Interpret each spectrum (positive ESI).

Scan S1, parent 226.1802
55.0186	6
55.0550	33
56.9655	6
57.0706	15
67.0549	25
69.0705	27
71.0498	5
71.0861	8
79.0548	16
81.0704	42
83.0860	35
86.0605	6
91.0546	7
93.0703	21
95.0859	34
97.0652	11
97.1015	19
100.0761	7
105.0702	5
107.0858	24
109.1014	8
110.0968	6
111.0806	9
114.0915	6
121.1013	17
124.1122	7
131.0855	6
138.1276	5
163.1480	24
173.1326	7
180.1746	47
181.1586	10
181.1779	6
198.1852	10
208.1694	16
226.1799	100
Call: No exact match. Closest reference: FA 13:1;O2 ([M+H-H2O]+ 227.1642), shifted by -0.9840 (+HN -O). That gives C13H24NO2+. Probably O replaced by NH (such as acid to amide); the site is not known. The link is tentative. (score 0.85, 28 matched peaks). Retention time: 2.5 min.
Peak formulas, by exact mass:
  55.0186 C3H3O+
  55.0550 C4H7+
  57.0706 C4H9+
  67.0549 C5H7+
  69.0705 C5H9+
  71.0498 C4H7O+
  71.0861 C5H11+
  79.0548 C6H7+
  81.0704 C6H9+
  83.0860 C6H11+
  93.0703 C7H9+
  95.0859 C7H11+
  97.0652 C6H9O+
  97.1015 C7H13+
  100.0761 C5H10NO+
  107.0858 C8H11+
  109.1014 C8H13+
  110.0968 C7H12N+
  111.0806 C7H11O+
  114.0915 C6H12NO+
  121.1013 C9H13+
  124.1122 C8H14N+
  138.1276 C9H16N+
  163.1480 C12H19+
  180.1746 C12H22N+
  181.1586 C12H21O+
  226.1799 precursor

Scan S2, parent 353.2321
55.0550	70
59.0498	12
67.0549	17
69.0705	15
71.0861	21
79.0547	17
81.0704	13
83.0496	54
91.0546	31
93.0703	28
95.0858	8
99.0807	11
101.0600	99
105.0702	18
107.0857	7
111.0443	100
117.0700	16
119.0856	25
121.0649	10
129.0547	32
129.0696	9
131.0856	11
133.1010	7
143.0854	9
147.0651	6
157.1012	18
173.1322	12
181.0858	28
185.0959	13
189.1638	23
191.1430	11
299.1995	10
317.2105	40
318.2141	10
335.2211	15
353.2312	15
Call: Ion formula C20H33O5+; adduct and structure open. Confidence 1.00. Retention time: 2.4 min.
Peak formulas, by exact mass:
  55.0550 C4H7+
  59.0498 C3H7O+
  67.0549 C5H7+
  69.0705 C5H9+
  71.0861 C5H11+
  79.0547 C6H7+
  81.0704 C6H9+
  83.0496 C5H7O+
  91.0546 C7H7+
  93.0703 C7H9+
  95.0858 C7H11+
  99.0807 C6H11O+
  101.0600 C5H9O2+
  105.0702 C8H9+
  107.0857 C8H11+
  111.0443 C6H7O2+
  117.0700 C9H9+
  119.0856 C9H11+
  121.0649 C8H9O+
  129.0547 C6H9O3+
  129.0696 C10H9+
  131.0856 C10H11+
  133.1010 C10H13+
  143.0854 C11H11+
  147.0651 C6H11O4+
  157.1012 C12H13+
  173.1322 C13H17+
  181.0858 C10H13O3+
  185.0959 C13H13O+
  189.1638 C14H21+
  191.1430 C13H19O+
  353.2312 precursor

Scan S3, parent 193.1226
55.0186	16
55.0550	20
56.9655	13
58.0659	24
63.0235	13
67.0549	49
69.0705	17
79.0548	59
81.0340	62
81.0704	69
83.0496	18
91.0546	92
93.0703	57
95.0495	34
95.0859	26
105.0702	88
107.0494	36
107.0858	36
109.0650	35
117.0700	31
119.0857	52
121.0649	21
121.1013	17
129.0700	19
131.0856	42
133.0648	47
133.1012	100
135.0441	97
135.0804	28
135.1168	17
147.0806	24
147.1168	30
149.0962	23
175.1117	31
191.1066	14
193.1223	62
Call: Ion formula C12H17O2+; adduct and structure open. Confidence 0.92. Retention time: 2.5 min.
Peak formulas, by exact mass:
  55.0186 C3H3O+
  55.0550 C4H7+
  63.0235 C5H3+
  67.0549 C5H7+
  69.0705 C5H9+
  79.0548 C6H7+
  81.0340 C5H5O+
  81.0704 C6H9+
  83.0496 C5H7O+
  91.0546 C7H7+
  93.0703 C7H9+
  95.0495 C6H7O+
  95.0859 C7H11+
  105.0702 C8H9+
  107.0494 C7H7O+
  107.0858 C8H11+
  109.0650 C7H9O+
  117.0700 C9H9+
  119.0857 C9H11+
  121.0649 C8H9O+
  121.1013 C9H13+
  129.0700 C10H9+
  131.0856 C10H11+
  133.0648 C9H9O+
  133.1012 C10H13+
  135.0441 C8H7O2+
  135.0804 C9H11O+
  135.1168 C10H15+
  147.0806 C10H11O+
  147.1168 C11H15+
  149.0962 C10H13O+
  175.1117 C12H15O+
  193.1223 precursor

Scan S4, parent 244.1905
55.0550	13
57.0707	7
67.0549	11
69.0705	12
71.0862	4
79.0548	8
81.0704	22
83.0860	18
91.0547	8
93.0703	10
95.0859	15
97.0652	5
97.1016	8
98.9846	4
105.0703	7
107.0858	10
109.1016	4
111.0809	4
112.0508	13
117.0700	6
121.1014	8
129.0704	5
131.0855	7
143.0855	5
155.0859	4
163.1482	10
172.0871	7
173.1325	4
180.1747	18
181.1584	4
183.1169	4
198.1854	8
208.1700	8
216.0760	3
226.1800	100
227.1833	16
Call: Likely formula C13H25NO3 ([M+H]+, ion C13H26NO3+). Class: Fatty Acyls. Confidence 0.94. Retention time: 2.5 min.
Ranked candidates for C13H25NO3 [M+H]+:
  13-amino-13-oxotridecanoic acid, NC(=O)CCCCCCCCCCCC(=O)O (in silico) (21%)
  not listed (79%)
Peak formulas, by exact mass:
  55.0550 C4H7+
  57.0707 C4H9+
  67.0549 C5H7+
  69.0705 C5H9+
  79.0548 C6H7+
  81.0704 C6H9+
  83.0860 C6H11+
  91.0547 C7H7+
  93.0703 C7H9+
  95.0859 C7H11+
  97.0652 C6H9O+
  97.1016 C7H13+
  105.0703 C8H9+
  107.0858 C8H11+
  109.1016 C8H13+
  117.0700 C9H9+
  121.1014 C9H13+
  129.0704 C10H9+
  131.0855 C10H11+
  163.1482 C12H19+
  173.1325 C13H17+
  180.1747 C12H22N+
  198.1854 C12H24NO+
  208.1700 C13H22NO+
  226.1800 C13H24NO2+

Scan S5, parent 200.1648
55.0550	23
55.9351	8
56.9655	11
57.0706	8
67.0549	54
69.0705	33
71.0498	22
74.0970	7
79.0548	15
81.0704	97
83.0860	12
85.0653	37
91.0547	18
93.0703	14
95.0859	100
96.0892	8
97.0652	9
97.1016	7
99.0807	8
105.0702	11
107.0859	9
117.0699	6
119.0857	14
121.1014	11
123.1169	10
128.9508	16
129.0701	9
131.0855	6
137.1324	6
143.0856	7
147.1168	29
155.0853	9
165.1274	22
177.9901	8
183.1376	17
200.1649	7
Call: Ion formula C11H22NO2+; adduct and structure open. Confidence 0.96. Retention time: 2.5 min.
Peak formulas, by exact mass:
  55.0550 C4H7+
  57.0706 C4H9+
  67.0549 C5H7+
  69.0705 C5H9+
  71.0498 C4H7O+
  79.0548 C6H7+
  81.0704 C6H9+
  83.0860 C6H11+
  85.0653 C5H9O+
  91.0547 C7H7+
  93.0703 C7H9+
  95.0859 C7H11+
  97.0652 C6H9O+
  97.1016 C7H13+
  99.0807 C6H11O+
  105.0702 C8H9+
  107.0859 C8H11+
  119.0857 C9H11+
  121.1014 C9H13+
  123.1169 C9H15+
  137.1324 C10H17+
  147.1168 C11H15+
  165.1274 C11H17O+
  183.1376 C11H19O2+
  200.1649 precursor

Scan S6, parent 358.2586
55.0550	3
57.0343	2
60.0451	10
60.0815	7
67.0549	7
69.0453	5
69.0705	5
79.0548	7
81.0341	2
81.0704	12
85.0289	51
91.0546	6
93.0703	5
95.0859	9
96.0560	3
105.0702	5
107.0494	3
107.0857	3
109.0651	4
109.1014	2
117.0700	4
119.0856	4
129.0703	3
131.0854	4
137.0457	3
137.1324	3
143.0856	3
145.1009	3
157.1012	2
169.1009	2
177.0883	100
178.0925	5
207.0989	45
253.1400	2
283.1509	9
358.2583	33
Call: [M+H]+ of CAR 12:1;O, C19H35NO5 (rule-based lipid annotation). Retention time: 2.5 min.
Peak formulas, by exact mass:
  60.0451 C2H6NO+
  60.0815 C3H10N+
  67.0549 C5H7+
  69.0705 C5H9+
  79.0548 C6H7+
  81.0704 C6H9+
  85.0289 C4H5O2+
  91.0546 C7H7+
  93.0703 C7H9+
  95.0859 C7H11+
  105.0702 C8H9+
  117.0700 C9H9+
  358.2583 precursor

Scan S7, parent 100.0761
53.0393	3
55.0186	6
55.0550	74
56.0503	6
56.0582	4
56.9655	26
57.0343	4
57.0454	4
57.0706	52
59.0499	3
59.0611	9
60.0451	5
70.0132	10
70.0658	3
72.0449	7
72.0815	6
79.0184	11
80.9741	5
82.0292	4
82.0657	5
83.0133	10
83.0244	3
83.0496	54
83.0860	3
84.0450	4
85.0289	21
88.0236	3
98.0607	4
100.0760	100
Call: Ion formula C5H10NO+; adduct and structure open. Confidence 0.98. Retention time: 2.4 min.
Peak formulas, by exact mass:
  53.0393 C4H5+
  55.0186 C3H3O+
  55.0550 C4H7+
  56.0503 C3H6N+
  57.0343 C3H5O+
  57.0706 C4H9+
  60.0451 C2H6NO+
  72.0449 C3H6NO+
  72.0815 C4H10N+
  82.0657 C5H8N+
  83.0496 C5H7O+
  84.0450 C4H6NO+
  100.0760 precursor

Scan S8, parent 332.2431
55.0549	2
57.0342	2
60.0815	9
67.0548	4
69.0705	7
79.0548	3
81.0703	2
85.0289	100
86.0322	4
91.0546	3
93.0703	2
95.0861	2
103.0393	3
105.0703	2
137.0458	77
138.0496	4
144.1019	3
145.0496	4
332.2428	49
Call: [M+H]+ of CAR 10:0;O, C17H33NO5 (rule-based lipid annotation). The places of the oxygens and of any double bond are not determined. Retention time: 2.4 min.
Peak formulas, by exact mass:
  60.0815 C3H10N+
  69.0705 C5H9+
  85.0289 C4H5O2+
  137.0458 C4H9O5+
  145.0496 C6H9O4+
  332.2428 precursor

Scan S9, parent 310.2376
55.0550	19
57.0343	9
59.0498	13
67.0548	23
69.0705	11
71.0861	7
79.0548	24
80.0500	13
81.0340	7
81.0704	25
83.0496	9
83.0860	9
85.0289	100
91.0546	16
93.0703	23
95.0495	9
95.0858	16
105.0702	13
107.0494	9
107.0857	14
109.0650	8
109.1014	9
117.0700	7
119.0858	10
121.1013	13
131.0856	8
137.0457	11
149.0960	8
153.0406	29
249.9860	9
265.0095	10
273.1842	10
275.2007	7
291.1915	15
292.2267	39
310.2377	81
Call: Ion formula C18H32NO3+; adduct and structure open. Confidence 0.99. Retention time: 2.4 min.
Peak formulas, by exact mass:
  55.0550 C4H7+
  57.0343 C3H5O+
  59.0498 C3H7O+
  67.0548 C5H7+
  69.0705 C5H9+
  71.0861 C5H11+
  79.0548 C6H7+
  80.0500 C5H6N+
  81.0340 C5H5O+
  81.0704 C6H9+
  83.0496 C5H7O+
  83.0860 C6H11+
  85.0289 C4H5O2+
  91.0546 C7H7+
  93.0703 C7H9+
  95.0495 C6H7O+
  95.0858 C7H11+
  105.0702 C8H9+
  107.0494 C7H7O+
  107.0857 C8H11+
  109.0650 C7H9O+
  109.1014 C8H13+
  117.0700 C9H9+
  119.0858 C9H11+
  121.1013 C9H13+
  131.0856 C10H11+
  149.0960 C10H13O+
  275.2007 C18H27O2+
  292.2267 C18H30NO2+
  310.2377 precursor

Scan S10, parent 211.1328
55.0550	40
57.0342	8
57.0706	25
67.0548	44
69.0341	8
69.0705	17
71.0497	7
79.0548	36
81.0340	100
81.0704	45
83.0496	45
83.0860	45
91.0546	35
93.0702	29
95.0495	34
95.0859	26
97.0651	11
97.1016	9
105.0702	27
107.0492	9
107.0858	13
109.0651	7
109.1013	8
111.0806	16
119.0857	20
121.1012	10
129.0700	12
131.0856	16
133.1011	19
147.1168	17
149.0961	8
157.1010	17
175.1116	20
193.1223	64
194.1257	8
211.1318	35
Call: Ion formula C12H19O3+; adduct and structure open. Confidence 1.00. Retention time: 2.6 min.
Ranked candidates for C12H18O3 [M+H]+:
  2-furan-octanoic acid, O=C(O)CCCCCCCc1ccco1 (47%)
  not listed (53%)
Peak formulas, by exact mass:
  55.0550 C4H7+
  57.0342 C3H5O+
  57.0706 C4H9+
  67.0548 C5H7+
  69.0341 C4H5O+
  69.0705 C5H9+
  71.0497 C4H7O+
  79.0548 C6H7+
  81.0340 C5H5O+
  81.0704 C6H9+
  83.0496 C5H7O+
  83.0860 C6H11+
  91.0546 C7H7+
  93.0702 C7H9+
  95.0495 C6H7O+
  95.0859 C7H11+
  97.0651 C6H9O+
  97.1016 C7H13+
  105.0702 C8H9+
  107.0492 C7H7O+
  107.0858 C8H11+
  109.0651 C7H9O+
  109.1013 C8H13+
  111.0806 C7H11O+
  119.0857 C9H11+
  121.1012 C9H13+
  129.0700 C10H9+
  131.0856 C10H11+
  133.1011 C10H13+
  147.1168 C11H15+
  149.0961 C10H13O+
  157.1010 C12H13+
  175.1116 C12H15O+
  193.1223 C12H17O2+
  211.1318 precursor

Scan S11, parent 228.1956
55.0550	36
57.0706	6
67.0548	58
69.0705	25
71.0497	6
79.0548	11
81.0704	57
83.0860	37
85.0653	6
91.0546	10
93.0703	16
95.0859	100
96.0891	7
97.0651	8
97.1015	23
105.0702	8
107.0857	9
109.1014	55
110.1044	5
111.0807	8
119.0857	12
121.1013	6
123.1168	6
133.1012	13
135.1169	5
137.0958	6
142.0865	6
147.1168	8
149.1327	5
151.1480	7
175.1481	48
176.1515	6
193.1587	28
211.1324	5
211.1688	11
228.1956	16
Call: Ion formula C13H26NO2+; adduct and structure open. Confidence 0.99. Retention time: 2.6 min.
Peak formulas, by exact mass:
  55.0550 C4H7+
  57.0706 C4H9+
  67.0548 C5H7+
  69.0705 C5H9+
  71.0497 C4H7O+
  79.0548 C6H7+
  81.0704 C6H9+
  83.0860 C6H11+
  85.0653 C5H9O+
  91.0546 C7H7+
  93.0703 C7H9+
  95.0859 C7H11+
  97.0651 C6H9O+
  97.1015 C7H13+
  105.0702 C8H9+
  107.0857 C8H11+
  109.1014 C8H13+
  111.0807 C7H11O+
  119.0857 C9H11+
  121.1013 C9H13+
  123.1168 C9H15+
  133.1012 C10H13+
  135.1169 C10H15+
  147.1168 C11H15+
  149.1327 C11H17+
  151.1480 C11H19+
  175.1481 C13H19+
  193.1587 C13H21O+
  228.1956 precursor

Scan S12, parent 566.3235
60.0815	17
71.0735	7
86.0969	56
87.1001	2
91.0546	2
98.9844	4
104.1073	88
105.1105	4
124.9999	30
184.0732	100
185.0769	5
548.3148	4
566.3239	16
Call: Ion formula C28H50NNaO7P+; adduct and structure open. Class: Glycerophospholipids. Confidence 0.98. Retention time: 2.6 min.
Peak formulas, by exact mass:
  60.0815 C3H10N+
  86.0969 C5H12N+
  104.1073 C5H14NO+
  566.3239 precursor

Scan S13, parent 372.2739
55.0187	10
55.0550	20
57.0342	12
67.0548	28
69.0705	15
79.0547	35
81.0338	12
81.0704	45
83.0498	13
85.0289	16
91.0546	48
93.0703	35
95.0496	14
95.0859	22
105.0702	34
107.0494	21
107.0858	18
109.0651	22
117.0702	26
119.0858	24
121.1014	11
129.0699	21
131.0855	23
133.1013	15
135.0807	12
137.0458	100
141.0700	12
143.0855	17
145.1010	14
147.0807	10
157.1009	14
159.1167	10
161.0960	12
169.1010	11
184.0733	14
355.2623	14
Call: Ion formula C20H38NO5+; adduct and structure open. Confidence 0.90. Retention time: 2.6 min.
Ranked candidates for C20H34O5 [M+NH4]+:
  alprostadil, CCCCCC(O)C=CC1C(O)CC(=O)C1CCCCCCC(=O)O (23%)
  Prostaglandin H1, CCCCCC(O)C=CC1C2CC(OO2)C1CCCCCCC(=O)O (5%)
  not listed (72%)
Peak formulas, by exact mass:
  55.0187 C3H3O+
  55.0550 C4H7+
  57.0342 C3H5O+
  67.0548 C5H7+
  69.0705 C5H9+
  79.0547 C6H7+
  81.0338 C5H5O+
  81.0704 C6H9+
  83.0498 C5H7O+
  85.0289 C4H5O2+
  91.0546 C7H7+
  93.0703 C7H9+
  95.0496 C6H7O+
  95.0859 C7H11+
  105.0702 C8H9+
  107.0494 C7H7O+
  107.0858 C8H11+
  109.0651 C7H9O+
  117.0702 C9H9+
  119.0858 C9H11+
  121.1014 C9H13+
  129.0699 C10H9+
  131.0855 C10H11+
  133.1013 C10H13+
  135.0807 C9H11O+
  137.0458 C4H9O5+
  141.0700 C11H9+
  143.0855 C11H11+
  145.1010 C11H13+
  147.0807 C10H11O+
  157.1009 C12H13+
  159.1167 C12H15+
  161.0960 C11H13O+
  169.1010 C13H13+
  184.0733 C9H12O4+•

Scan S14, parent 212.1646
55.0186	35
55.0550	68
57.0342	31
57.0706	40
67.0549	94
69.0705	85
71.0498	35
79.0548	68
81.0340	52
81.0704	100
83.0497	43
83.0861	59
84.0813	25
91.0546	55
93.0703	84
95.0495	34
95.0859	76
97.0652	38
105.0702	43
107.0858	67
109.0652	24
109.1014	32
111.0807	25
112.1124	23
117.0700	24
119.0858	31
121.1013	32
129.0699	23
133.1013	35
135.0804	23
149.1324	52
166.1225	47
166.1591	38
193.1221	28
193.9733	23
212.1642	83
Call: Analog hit: Dodecanedioic acid | O=C(O)CCCCCCCCCCC(=O)O | [M+H-H2O]+ | delta -0.9840 | +HN -O. That gives C12H22NO2+. The link is tentative. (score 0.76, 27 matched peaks). Retention time: 2.5 min.
Peak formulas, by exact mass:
  55.0550 C4H7+
  57.0342 C3H5O+
  57.0706 C4H9+
  67.0549 C5H7+
  69.0705 C5H9+
  71.0498 C4H7O+
  79.0548 C6H7+
  81.0704 C6H9+
  83.0497 C5H7O+
  83.0861 C6H11+
  84.0813 C5H10N+
  91.0546 C7H7+
  93.0703 C7H9+
  95.0859 C7H11+
  97.0652 C6H9O+
  105.0702 C8H9+
  107.0858 C8H11+
  109.1014 C8H13+
  111.0807 C7H11O+
  117.0700 C9H9+
  121.1013 C9H13+
  133.1013 C10H13+
  149.1324 C11H17+
  166.1591 C11H20N+
  212.1642 precursor

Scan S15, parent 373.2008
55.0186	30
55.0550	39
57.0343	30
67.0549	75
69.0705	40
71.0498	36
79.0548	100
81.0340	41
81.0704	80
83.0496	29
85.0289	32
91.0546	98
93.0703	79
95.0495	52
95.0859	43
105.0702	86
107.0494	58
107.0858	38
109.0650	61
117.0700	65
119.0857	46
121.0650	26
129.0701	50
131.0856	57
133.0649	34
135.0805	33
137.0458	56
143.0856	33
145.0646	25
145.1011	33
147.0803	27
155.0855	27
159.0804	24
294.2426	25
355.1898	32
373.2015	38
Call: Tentative composition C22H29O5+. Confidence 0.72. Retention time: 2.4 min.
Peak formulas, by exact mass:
  55.0186 C3H3O+
  55.0550 C4H7+
  57.0343 C3H5O+
  67.0549 C5H7+
  69.0705 C5H9+
  71.0498 C4H7O+
  79.0548 C6H7+
  81.0340 C5H5O+
  81.0704 C6H9+
  83.0496 C5H7O+
  85.0289 C4H5O2+
  91.0546 C7H7+
  93.0703 C7H9+
  95.0495 C6H7O+
  95.0859 C7H11+
  105.0702 C8H9+
  107.0494 C7H7O+
  107.0858 C8H11+
  109.0650 C7H9O+
  117.0700 C9H9+
  119.0857 C9H11+
  121.0650 C8H9O+
  129.0701 C10H9+
  131.0856 C10H11+
  133.0649 C9H9O+
  135.0805 C9H11O+
  137.0458 C4H9O5+
  143.0856 C11H11+
  145.0646 C10H9O+
  145.1011 C11H13+
  147.0803 C10H11O+
  155.0855 C12H11+
  159.0804 C11H11O+
  355.1898 C22H27O4+
  373.2015 precursor

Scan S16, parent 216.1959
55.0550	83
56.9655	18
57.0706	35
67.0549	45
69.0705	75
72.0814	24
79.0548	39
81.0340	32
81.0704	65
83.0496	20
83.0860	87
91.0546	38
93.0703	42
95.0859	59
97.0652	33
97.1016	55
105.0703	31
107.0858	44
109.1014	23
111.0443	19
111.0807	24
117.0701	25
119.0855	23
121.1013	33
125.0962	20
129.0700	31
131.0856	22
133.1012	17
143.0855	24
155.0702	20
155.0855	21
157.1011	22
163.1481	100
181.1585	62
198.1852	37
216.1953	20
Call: Ion formula C12H26NO2+; adduct and structure open. Confidence 0.99. Retention time: 2.5 min.
Peak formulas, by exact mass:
  55.0550 C4H7+
  57.0706 C4H9+
  67.0549 C5H7+
  69.0705 C5H9+
  79.0548 C6H7+
  81.0340 C5H5O+
  81.0704 C6H9+
  83.0496 C5H7O+
  83.0860 C6H11+
  91.0546 C7H7+
  93.0703 C7H9+
  95.0859 C7H11+
  97.0652 C6H9O+
  97.1016 C7H13+
  105.0703 C8H9+
  107.0858 C8H11+
  109.1014 C8H13+
  111.0807 C7H11O+
  121.1013 C9H13+
  163.1481 C12H19+
  181.1585 C12H21O+
  198.1852 C12H24NO+
  216.1953 precursor

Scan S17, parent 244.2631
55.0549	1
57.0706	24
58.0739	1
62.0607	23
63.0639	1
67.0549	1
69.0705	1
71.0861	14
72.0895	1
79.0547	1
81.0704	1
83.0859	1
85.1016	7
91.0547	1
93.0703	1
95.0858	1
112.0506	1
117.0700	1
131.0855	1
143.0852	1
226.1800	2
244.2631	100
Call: Likely formula C15H33NO ([M+H]+, ion C15H34NO+). Confidence 0.98. Retention time: 2.6 min.
Ranked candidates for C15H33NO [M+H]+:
  2-(tridecan-2-ylamino)ethanol, CCCCCCCCCCCC(C)NCCO (16%)
  not listed (84%)
Peak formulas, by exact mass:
  57.0706 C4H9+
  62.0607 C2H8NO+
  71.0861 C5H11+
  81.0704 C6H9+
  85.1016 C6H13+
  244.2631 precursor

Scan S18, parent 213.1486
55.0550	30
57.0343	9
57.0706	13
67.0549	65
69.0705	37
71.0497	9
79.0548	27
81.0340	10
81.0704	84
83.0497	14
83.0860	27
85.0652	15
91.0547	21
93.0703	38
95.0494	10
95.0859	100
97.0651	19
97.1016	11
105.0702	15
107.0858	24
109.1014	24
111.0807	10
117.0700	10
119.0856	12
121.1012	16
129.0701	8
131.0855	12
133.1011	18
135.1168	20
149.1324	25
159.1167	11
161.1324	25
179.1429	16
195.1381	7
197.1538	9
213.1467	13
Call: Ion formula C12H21O3+; adduct and structure open. Confidence 1.00. Retention time: 2.5 min.
Peak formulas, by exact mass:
  55.0550 C4H7+
  57.0343 C3H5O+
  57.0706 C4H9+
  67.0549 C5H7+
  69.0705 C5H9+
  71.0497 C4H7O+
  79.0548 C6H7+
  81.0340 C5H5O+
  81.0704 C6H9+
  83.0497 C5H7O+
  83.0860 C6H11+
  85.0652 C5H9O+
  91.0547 C7H7+
  93.0703 C7H9+
  95.0494 C6H7O+
  95.0859 C7H11+
  97.0651 C6H9O+
  97.1016 C7H13+
  105.0702 C8H9+
  107.0858 C8H11+
  109.1014 C8H13+
  111.0807 C7H11O+
  117.0700 C9H9+
  119.0856 C9H11+
  121.1012 C9H13+
  129.0701 C10H9+
  131.0855 C10H11+
  133.1011 C10H13+
  135.1168 C10H15+
  149.1324 C11H17+
  159.1167 C12H15+
  195.1381 C12H19O2+
  213.1467 precursor

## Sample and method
Organism or sample type: Mus musculus
Instrument: Q Exactive
Latitude and longitude as deposited: 35.19 N, 97.44 W
Method: C8 column, positive mode, Q Exactive
Treatment: vehicle
Material: heart slices
Extract: methanol-water (1:1)
Dataset: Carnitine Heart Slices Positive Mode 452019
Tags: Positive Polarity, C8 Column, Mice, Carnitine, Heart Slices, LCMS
